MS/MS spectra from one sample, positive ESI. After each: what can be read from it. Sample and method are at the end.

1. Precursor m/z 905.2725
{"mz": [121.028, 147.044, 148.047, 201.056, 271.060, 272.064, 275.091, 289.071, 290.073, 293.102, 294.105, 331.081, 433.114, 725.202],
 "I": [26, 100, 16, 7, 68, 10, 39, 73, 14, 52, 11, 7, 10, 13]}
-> Likely formula C42H48O22 ([M+H]+, ion C42H49O22+). RT 5.1 min.
Peak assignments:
725.202 C36H37O16+
433.114 C21H21O10+
331.081 C17H15O7+
293.102 C15H17O6+
289.071 C15H13O6+
275.091 C15H15O5+
271.060 C15H11O5+
201.056 C12H9O3+
147.044 C9H7O2+
121.028 C7H5O2+
Candidates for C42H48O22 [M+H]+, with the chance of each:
CC1OC(OCC2OC(OC3=C(c4ccc(O)c(O)c4)OC4=CC(O)C=C(OC5OC(CO)C(O)C(O)C5O)C4=C3)C(O)C(O)C2O)C(O)C(O)C1OC(=O)C=Cc1ccc(O)cc1 (in silico) (13%)
none of these (87%)

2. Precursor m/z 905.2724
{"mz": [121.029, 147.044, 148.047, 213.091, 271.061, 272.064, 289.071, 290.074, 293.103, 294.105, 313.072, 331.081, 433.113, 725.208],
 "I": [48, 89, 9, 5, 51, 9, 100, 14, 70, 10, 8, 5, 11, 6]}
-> Likely formula C42H48O22 ([M+H]+, ion C42H49O22+). RT 5.1 min.
Peak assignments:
725.208 C36H37O16+
433.113 C21H21O10+
331.081 C17H15O7+
313.072 C17H13O6+
293.103 C15H17O6+
289.071 C15H13O6+
271.061 C15H11O5+
213.091 C14H13O2+
147.044 C9H7O2+
121.029 C7H5O2+
Candidates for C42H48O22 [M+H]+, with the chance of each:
CC1OC(OCC2OC(OC3=C(c4ccc(O)c(O)c4)OC4=CC(O)C=C(OC5OC(CO)C(O)C(O)C5O)C4=C3)C(O)C(O)C2O)C(O)C(O)C1OC(=O)C=Cc1ccc(O)cc1 (in silico) (13%)
none of these (87%)

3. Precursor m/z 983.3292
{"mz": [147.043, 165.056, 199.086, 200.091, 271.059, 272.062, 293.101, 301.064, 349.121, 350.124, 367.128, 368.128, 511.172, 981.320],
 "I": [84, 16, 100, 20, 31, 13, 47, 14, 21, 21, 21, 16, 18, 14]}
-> No annotation. RT 5.1 min.

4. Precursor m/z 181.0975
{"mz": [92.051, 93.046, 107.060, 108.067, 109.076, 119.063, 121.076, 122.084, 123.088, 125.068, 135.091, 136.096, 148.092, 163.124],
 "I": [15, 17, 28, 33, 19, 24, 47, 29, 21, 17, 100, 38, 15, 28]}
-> Ion formula C9H13N2O2+; adduct and structure open. RT 4.3 min.
Peak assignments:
122.084 C7H10N2+•
121.076 C7H9N2+
109.076 C6H9N2+
108.067 C6H8N2+•
107.060 C6H7N2+

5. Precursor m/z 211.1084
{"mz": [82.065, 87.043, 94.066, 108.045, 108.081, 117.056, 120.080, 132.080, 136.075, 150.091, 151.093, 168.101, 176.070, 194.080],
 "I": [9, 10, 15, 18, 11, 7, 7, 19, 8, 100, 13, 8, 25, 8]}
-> Likely formula C10H14N2O3 ([M+H]+, ion C10H15N2O3+). RT 4.4 min.
Peak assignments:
194.080 C10H12NO3+
176.070 C10H10NO2+
168.101 C9H14NO2+
150.091 C9H12NO+
136.075 C8H10NO+
132.080 C9H10N+
120.080 C8H10N+
108.081 C7H10N+
108.045 C6H6NO+
94.066 C6H8N+
87.043 C4H7O2+
82.065 C5H8N+

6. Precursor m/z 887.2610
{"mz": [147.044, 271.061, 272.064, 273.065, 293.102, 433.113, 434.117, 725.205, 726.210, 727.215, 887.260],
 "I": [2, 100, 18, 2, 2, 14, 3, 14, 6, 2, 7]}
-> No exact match. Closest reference: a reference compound, COc1cc(-c2[o+]c3cccc(OC4OC(CO)C(O)C(O)C4O)c3cc2OC2OC(COC3OC(C)C(OC(=O)C=Cc4ccc(O)cc4)C(O)C3O)C(O)C(O)C2O)cc(O)c1O ([M]+ 917.2710), shifted by -30.0106 (-CH2O). That gives C42H47O21+. RT 4.9 min.
Peak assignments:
887.260 C42H47O21+ (precursor)
725.205 C36H37O16+
433.113 C21H21O10+
293.102 C15H17O6+
271.061 C15H11O5+
147.044 C9H7O2+

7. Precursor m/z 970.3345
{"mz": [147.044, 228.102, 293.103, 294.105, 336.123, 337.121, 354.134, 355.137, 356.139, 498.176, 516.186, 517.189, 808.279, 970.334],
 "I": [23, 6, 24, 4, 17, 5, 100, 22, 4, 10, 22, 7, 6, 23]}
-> Not annotated. RT 4.9 min.

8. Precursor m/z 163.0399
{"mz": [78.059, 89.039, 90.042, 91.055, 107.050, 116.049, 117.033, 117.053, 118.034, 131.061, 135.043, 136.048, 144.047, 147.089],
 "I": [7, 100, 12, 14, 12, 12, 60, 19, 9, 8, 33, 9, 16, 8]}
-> Ion formula C9H7O3+; adduct and structure open. RT 4.3 min.
Peak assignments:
135.043 C8H7O2+
117.033 C8H5O+
107.050 C7H7O+
91.055 C7H7+
89.039 C7H5+
Candidates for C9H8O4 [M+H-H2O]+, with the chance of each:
Caffeic acid, O=C(O)C=Cc1ccc(O)c(O)c1 (30%)
none of these (70%)

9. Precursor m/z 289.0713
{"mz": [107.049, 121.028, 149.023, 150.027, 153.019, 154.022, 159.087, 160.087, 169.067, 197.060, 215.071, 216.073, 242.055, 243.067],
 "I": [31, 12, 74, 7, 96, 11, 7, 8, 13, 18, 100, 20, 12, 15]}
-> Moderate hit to Dihydrokaempferol, O=C1c2c(O)cc(O)cc2OC(c2ccc(O)cc2)C1O; C15H12O6 as [M+H]+. The formula is firmer than the structure. RT 4.6 min.
Peak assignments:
215.071 C13H11O3+
197.060 C13H9O2+
153.019 C7H5O4+
149.023 C8H5O3+
121.028 C7H5O2+
107.049 C7H7O+

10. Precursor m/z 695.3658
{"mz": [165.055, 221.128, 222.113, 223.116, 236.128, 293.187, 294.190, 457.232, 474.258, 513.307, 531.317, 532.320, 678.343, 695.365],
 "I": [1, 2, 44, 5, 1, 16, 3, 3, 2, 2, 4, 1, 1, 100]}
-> Likely formula C37H50N4O9 ([M+H]+, ion C37H51N4O9+). Class: Phenols. RT 4.9 min.
Peak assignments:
695.365 C37H51N4O9+ (precursor)
531.317 C28H43N4O6+
293.187 C16H25N2O3+
222.113 C12H16NO3+
Candidates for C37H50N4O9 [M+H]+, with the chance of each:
NCCCN(CCCCN(CCCNC(=O)CCc1ccc(O)c(O)c1)C(=O)CCc1ccc(O)c(O)c1)C(=O)CCc1ccc(O)c(O)c1 (19%)
O=C(CCc1ccc(O)c(O)c1)NCCCNCCCCN(CCCNC(=O)CCc1ccc(O)c(O)c1)C(=O)CCc1ccc(O)c(O)c1 (in silico) (19%)
none of these (62%)

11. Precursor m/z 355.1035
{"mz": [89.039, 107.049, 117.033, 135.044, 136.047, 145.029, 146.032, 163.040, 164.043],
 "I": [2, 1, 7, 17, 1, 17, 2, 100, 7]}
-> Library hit: Chlorogenic Acid; C16H18O9; [M+H]+; O=C(C=Cc1ccc(O)c(O)c1)OC1CC(O)(C(=O)O)CC(O)C1O. Ambiguous: Cryptochlorogenic acid (O=C(C=Cc1ccc(O)c(O)c1)OC1C(O)CC(O)(C(=O)O)CC1O) fits too. RT 4.3 min.
Peak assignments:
163.040 C9H7O3+
145.029 C9H5O2+
135.044 C8H7O2+
117.033 C8H5O+
107.049 C7H7O+
89.039 C7H5+

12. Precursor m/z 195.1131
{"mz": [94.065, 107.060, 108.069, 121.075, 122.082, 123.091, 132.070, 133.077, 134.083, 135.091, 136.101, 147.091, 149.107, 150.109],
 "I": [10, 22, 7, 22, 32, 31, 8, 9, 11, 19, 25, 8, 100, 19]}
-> Likely formula C10H14N2O2 ([M+H]+, ion C10H15N2O2+). RT 4.6 min.
Peak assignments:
149.107 C9H13N2+
134.083 C8H10N2+•
133.077 C8H9N2+
123.091 C7H11N2+
121.075 C7H9N2+
107.060 C6H7N2+
94.065 C6H8N+
Candidates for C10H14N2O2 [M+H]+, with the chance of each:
4-(5,6-dimethylpyrazin-2-yl)butanoic acid, Cc1ncc(CCCC(=O)O)nc1C (10%)
Cc1cnc(C)c(CCCC(=O)O)n1 (in silico) (7%)
Cc1cnc(CCCC(=O)O)c(C)n1 (in silico) (4%)
none of these (79%)

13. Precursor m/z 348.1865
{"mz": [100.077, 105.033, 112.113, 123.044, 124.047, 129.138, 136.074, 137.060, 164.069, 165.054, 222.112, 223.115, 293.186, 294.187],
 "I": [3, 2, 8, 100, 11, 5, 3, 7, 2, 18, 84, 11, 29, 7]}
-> Not annotated. RT 4.9 min.

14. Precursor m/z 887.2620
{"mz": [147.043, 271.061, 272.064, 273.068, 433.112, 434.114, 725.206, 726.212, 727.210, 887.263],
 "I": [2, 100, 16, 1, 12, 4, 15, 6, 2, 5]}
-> Likely formula C42H47O21 ([M]+, ion C42H47O21+). RT 4.9 min.
Peak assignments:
887.263 C42H47O21+ (precursor)
725.206 C36H37O16+
433.112 C21H21O10+
271.061 C15H11O5+
Candidates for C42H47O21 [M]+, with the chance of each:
Pelargonidin 3-(4'''-p-coumarylrutinoside)-5-glucoside, CC1OC(OCC2OC(Oc3cc4c(OC5OC(CO)C(O)C(O)C5O)cc(O)cc4[o+]c3-c3ccc(O)cc3)C(O)C(O)C2O)C(O)C(O)C1OC(=O)C=Cc1ccc(O)cc1 (46%)
none of these (54%)

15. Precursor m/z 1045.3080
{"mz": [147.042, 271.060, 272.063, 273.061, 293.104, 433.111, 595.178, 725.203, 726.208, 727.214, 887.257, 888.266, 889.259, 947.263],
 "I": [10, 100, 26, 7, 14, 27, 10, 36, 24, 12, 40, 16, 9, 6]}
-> Unknown. RT 5.0 min.

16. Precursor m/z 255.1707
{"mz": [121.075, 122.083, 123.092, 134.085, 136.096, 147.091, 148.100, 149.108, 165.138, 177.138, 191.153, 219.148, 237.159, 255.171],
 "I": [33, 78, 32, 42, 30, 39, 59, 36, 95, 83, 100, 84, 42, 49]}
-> Likely formula C13H22N2O3 ([M+H]+, ion C13H23N2O3+). RT 5.0 min.
Peak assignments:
255.171 C13H23N2O3+ (precursor)
237.159 C13H21N2O2+
219.148 C13H19N2O+
191.153 C12H19N2+
177.138 C11H17N2+
165.138 C10H17N2+
149.108 C9H13N2+
148.100 C9H12N2+•
136.096 C5H14NO3+
134.085 C8H10N2+•
123.092 C7H11N2+
122.083 C7H10N2+•
121.075 C7H9N2+

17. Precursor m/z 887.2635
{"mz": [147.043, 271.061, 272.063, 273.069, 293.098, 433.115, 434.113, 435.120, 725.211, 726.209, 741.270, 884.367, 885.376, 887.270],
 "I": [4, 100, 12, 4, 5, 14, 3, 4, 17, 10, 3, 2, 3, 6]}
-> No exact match. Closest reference: a known compound, COc1cc(-c2[o+]c3cccc(OC4OC(CO)C(O)C(O)C4O)c3cc2OC2OC(COC3OC(C)C(OC(=O)C=Cc4ccc(O)cc4)C(O)C3O)C(O)C(O)C2O)cc(O)c1O ([M]+ 917.2710), shifted by -30.0106 (-CH2O). Ion formula C42H47O21+. The scaffold is a hypothesis. RT 4.7 min.
Peak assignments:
887.270 C42H47O21+ (precursor)
433.115 C21H21O10+
293.098 C22H13O+
271.061 C15H11O5+
147.043 C9H7O2+

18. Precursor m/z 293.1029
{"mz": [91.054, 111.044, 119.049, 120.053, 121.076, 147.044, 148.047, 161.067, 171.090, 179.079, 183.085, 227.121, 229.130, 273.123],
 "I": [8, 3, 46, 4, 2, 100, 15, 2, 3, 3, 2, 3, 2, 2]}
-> Ion formula C15H17O6+; adduct and structure open. Class: Cinnamic acids and derivatives. RT 4.7 min.
Peak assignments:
147.044 C9H7O2+
119.049 C8H7O+
91.054 C7H7+

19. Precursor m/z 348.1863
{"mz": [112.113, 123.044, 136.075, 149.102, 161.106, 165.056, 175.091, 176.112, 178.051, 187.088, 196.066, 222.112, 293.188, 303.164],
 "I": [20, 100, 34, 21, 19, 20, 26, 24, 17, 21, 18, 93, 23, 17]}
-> Unknown. RT 4.9 min.

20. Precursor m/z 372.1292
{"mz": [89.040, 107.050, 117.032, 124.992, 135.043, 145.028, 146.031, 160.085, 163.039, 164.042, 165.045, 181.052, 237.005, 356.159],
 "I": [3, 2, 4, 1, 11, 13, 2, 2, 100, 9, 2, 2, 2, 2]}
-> Likely formula C16H18O9 ([M+NH4]+, ion C16H22NO9+). RT 4.3 min.
Peak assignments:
163.039 C9H7O3+
145.028 C9H5O2+
135.043 C8H7O2+
Candidates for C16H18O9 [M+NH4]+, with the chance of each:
Chlorogenic Acid, O=C(C=Cc1ccc(O)c(O)c1)OC1CC(O)(C(=O)O)CC(O)C1O (10%)
none of these (90%)

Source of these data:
Organism: Solanum tuberosum
Instrument: maXis Impact
Strain: Mountain Rose
Material: potato tuber
Method: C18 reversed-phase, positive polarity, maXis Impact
Flesh color: Red
Treatment: Chips
Project: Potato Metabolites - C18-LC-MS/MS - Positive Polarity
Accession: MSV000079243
